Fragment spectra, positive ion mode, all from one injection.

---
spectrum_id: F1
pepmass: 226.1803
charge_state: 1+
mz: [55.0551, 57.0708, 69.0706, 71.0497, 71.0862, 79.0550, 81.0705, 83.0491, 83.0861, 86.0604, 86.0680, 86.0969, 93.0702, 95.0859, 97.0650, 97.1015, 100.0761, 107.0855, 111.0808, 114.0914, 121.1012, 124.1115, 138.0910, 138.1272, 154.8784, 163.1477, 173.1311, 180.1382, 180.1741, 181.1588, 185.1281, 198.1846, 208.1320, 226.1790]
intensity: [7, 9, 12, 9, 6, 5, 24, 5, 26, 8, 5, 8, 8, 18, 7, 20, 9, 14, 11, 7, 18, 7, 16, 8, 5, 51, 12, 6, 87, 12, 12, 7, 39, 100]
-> Composition C13H24NO2+; not identified further. Confidence 1.00. RT = 2694 s

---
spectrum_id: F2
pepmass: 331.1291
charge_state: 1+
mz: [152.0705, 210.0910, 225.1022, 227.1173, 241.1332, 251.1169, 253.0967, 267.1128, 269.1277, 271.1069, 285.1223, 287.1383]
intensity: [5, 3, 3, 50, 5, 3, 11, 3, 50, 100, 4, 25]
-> Fragment formulas: 271.1069 C15H15N2O3+, 269.1277 C16H17N2O2+, 227.1173 C14H15N2O+. Ion C17H19N2O5+, likely [M+H]+ of C17H18N2O5; structure open. Confidence 0.92. RT = 2693 s

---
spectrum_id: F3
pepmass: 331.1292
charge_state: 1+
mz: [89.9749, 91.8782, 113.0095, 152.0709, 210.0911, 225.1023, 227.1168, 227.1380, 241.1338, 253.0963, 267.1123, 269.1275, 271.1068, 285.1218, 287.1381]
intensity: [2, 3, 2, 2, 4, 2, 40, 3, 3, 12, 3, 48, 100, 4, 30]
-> Ion C17H19N2O5+, likely [M+H]+ of C17H18N2O5; structure open. Confidence 0.92. RT = 2692 s

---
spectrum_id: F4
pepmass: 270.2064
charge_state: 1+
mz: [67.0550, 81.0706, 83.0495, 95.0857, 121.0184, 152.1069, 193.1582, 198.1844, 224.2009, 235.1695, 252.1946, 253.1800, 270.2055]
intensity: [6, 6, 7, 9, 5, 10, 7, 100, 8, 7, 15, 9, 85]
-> Ion C15H28NO3+, likely [M+H]+ of C15H27NO3; structure open. Confidence 0.90. RT = 2688 s.
Possible structures for C15H27NO3 [M+H]+ (probability): 0.43 12-(prop-2-enoylamino)dodecanoic acid, C=CC(=O)NCCCCCCCCCCCC(=O)O; 0.57 other

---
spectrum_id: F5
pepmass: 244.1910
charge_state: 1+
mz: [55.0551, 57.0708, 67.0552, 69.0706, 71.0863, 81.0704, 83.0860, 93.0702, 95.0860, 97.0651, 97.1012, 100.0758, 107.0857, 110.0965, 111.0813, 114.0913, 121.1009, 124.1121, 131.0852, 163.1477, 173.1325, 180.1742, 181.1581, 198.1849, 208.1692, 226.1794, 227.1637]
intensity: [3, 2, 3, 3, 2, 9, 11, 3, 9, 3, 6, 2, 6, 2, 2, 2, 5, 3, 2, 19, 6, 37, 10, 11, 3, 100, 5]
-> Main product ions: 226.1794 C13H24NO2+, 180.1742 C12H22N+, 163.1477 C12H19+. Ion C13H26NO3+, likely [M+H]+ of C13H25NO3; structure open. Class: Fatty Acyls. Confidence 0.99. RT = 2689 s.
Possible structures for C13H25NO3 [M+H]+ (probability): 0.21 13-amino-13-oxotridecanoic acid, NC(=O)CCCCCCCCCCCC(=O)O (in silico); 0.79 other

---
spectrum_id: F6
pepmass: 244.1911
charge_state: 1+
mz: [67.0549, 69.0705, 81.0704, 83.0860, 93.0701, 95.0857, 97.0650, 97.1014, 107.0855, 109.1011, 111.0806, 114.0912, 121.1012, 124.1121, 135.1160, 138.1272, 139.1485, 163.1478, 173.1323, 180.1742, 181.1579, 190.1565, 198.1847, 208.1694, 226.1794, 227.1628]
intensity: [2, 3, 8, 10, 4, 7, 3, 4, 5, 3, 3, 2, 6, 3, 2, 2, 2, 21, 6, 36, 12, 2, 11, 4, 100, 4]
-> Ion C13H26NO3+, likely [M+H]+ of C13H25NO3; structure open. Class: Fatty Acyls. Confidence 0.99. RT = 2694 s.
Possible structures for C13H25NO3 [M+H]+ (probability): 0.21 13-amino-13-oxotridecanoic acid, NC(=O)CCCCCCCCCCCC(=O)O (in silico); 0.79 other

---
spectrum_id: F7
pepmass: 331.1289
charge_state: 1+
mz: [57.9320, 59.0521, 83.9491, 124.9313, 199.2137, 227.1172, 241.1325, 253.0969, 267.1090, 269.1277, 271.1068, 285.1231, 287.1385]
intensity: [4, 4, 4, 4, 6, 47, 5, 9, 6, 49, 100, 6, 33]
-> Assigned ions: 287.1385 C16H19N2O3+, 271.1068 C15H15N2O3+, 269.1277 C16H17N2O2+, 227.1172 C14H15N2O+. Ion C17H19N2O5+, likely [M+H]+ of C17H18N2O5; structure open. Confidence 0.91. RT = 2689 s

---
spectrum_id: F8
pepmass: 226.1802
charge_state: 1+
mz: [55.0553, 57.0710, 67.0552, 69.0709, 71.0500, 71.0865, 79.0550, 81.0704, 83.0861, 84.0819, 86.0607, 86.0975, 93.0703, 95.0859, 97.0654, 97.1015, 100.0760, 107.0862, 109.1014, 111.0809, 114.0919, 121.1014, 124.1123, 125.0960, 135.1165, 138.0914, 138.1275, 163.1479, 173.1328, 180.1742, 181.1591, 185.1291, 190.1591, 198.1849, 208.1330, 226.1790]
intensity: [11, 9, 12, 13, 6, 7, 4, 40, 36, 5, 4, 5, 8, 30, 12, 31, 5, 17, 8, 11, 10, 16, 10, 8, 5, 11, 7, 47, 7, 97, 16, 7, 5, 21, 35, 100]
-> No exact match. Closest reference: FA 13:1;O2 ([M+H-H2O]+ 227.1642), shifted by -0.9840 (+HN -O). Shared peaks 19, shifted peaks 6. That gives C13H24NO2+. Treat the relationship as a lead only. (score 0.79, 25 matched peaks) Co-elutes with F5, which gives this ion as a fragment: possibly formed in the source. RT = 2690 s

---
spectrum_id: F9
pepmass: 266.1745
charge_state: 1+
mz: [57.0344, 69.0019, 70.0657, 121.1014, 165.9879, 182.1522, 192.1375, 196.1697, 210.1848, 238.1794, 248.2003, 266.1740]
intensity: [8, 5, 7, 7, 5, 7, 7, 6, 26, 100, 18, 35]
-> Composition C15H24NO3+; not identified further. Confidence 0.99. RT = 2690 s

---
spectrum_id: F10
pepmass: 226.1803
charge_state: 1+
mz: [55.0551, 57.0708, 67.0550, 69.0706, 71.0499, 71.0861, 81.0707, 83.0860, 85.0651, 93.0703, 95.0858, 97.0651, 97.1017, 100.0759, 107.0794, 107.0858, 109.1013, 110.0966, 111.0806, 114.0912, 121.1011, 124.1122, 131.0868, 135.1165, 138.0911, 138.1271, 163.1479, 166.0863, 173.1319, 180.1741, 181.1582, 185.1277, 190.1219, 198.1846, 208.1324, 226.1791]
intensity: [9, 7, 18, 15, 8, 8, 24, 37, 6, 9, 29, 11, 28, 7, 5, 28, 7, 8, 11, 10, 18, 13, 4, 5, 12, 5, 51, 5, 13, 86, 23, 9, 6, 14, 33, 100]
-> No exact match. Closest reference: FA 13:1;O2 ([M+H-H2O]+ 227.1642), shifted by -0.9840 (+HN -O). (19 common, 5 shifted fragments) That gives C13H24NO2+. The formula is firmer than the structure. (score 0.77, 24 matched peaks) Co-elutes with F6, which gives this ion as a fragment: possibly formed in the source. RT = 2693 s

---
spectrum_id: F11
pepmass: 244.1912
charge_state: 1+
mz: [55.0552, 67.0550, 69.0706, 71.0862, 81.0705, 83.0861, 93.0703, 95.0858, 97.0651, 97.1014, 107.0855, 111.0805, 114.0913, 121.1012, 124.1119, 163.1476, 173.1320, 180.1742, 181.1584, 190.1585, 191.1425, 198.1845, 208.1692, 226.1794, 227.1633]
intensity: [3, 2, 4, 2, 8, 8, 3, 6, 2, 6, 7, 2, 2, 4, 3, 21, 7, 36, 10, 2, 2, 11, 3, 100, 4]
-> Ion C13H26NO3+, likely [M+H]+ of C13H25NO3; structure open. Class: Fatty Acyls. Confidence 0.99. RT = 2691 s.
Possible structures for C13H25NO3 [M+H]+ (probability): 0.21 13-amino-13-oxotridecanoic acid, NC(=O)CCCCCCCCCCCC(=O)O (in silico); 0.79 other

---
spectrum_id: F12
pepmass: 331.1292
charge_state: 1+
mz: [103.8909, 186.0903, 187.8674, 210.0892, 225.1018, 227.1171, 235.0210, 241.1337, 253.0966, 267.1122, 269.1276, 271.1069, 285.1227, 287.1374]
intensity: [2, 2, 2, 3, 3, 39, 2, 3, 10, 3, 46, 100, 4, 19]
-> Ion C17H19N2O5+, likely [M+H]+ of C17H18N2O5; structure open. Confidence 0.92. RT = 2690 s

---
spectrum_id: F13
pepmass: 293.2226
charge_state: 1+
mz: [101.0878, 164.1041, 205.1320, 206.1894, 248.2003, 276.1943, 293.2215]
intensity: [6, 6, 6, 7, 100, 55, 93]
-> Ion C17H29N2O2+, likely [M+H]+ of C17H28N2O2; structure open. Confidence 0.88. RT = 2691 s

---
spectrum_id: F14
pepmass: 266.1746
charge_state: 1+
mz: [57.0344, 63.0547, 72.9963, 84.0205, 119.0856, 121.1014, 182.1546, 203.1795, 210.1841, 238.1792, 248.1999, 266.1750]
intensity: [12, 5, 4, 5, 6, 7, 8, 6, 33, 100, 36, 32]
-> Composition C15H24NO3+; not identified further. Confidence 0.99. RT = 2693 s

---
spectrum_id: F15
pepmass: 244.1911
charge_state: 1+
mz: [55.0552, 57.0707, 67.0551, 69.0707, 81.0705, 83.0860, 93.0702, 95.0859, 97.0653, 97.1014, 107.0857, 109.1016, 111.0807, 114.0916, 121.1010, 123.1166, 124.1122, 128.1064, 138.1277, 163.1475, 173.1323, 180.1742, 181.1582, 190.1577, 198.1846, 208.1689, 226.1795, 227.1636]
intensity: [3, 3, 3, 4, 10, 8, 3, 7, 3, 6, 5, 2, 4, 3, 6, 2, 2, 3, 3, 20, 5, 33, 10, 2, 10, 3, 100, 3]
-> Ion C13H26NO3+, likely [M+H]+ of C13H25NO3; structure open. Class: Fatty Acyls. Confidence 0.99. RT = 2693 s.
Possible structures for C13H25NO3 [M+H]+ (probability): 0.21 13-amino-13-oxotridecanoic acid, NC(=O)CCCCCCCCCCCC(=O)O (in silico); 0.79 other

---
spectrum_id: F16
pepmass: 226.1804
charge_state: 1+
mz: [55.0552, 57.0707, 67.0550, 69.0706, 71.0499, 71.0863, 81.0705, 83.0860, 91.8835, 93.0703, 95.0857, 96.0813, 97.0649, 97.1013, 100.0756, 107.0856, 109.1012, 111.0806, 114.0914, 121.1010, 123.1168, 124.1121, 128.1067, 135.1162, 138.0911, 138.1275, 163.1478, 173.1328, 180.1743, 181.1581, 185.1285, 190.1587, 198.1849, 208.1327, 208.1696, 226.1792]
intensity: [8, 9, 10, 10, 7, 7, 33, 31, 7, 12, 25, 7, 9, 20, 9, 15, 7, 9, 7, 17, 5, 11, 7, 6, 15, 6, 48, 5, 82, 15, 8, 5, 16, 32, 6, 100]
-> Composition C13H24NO2+; not identified further. Confidence 1.00. RT = 2692 s

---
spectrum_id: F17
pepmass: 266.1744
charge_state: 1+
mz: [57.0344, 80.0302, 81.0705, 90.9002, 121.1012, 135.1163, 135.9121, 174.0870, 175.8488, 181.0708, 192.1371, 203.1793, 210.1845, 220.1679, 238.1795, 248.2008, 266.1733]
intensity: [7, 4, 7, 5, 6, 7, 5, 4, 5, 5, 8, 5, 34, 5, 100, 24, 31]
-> Main product ions: 238.1795 C14H24NO2+, 210.1845 C13H24NO+, 192.1371 C12H18NO+, 135.1163 C10H15+, 81.0705 C6H9+, 57.0344 C3H5O+. Composition C15H24NO3+; not identified further. Confidence 0.99. RT = 2692 s

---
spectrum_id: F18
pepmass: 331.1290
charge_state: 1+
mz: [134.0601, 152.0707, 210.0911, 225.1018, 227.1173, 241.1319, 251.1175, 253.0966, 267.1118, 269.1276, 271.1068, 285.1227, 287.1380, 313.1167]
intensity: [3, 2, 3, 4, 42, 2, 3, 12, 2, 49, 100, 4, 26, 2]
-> Fragment formulas: 287.1380 C16H19N2O3+, 271.1068 C15H15N2O3+, 269.1276 C16H17N2O2+, 227.1173 C14H15N2O+. Ion C17H19N2O5+, likely [M+H]+ of C17H18N2O5; structure open. Confidence 0.92. RT = 2694 s

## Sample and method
Source: Streptomyces coelicolor
Mass spectrometer: Diones UltiMate 3000
Preparation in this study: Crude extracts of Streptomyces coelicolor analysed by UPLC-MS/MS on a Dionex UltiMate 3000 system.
Data set: Streptomyces data August 2019
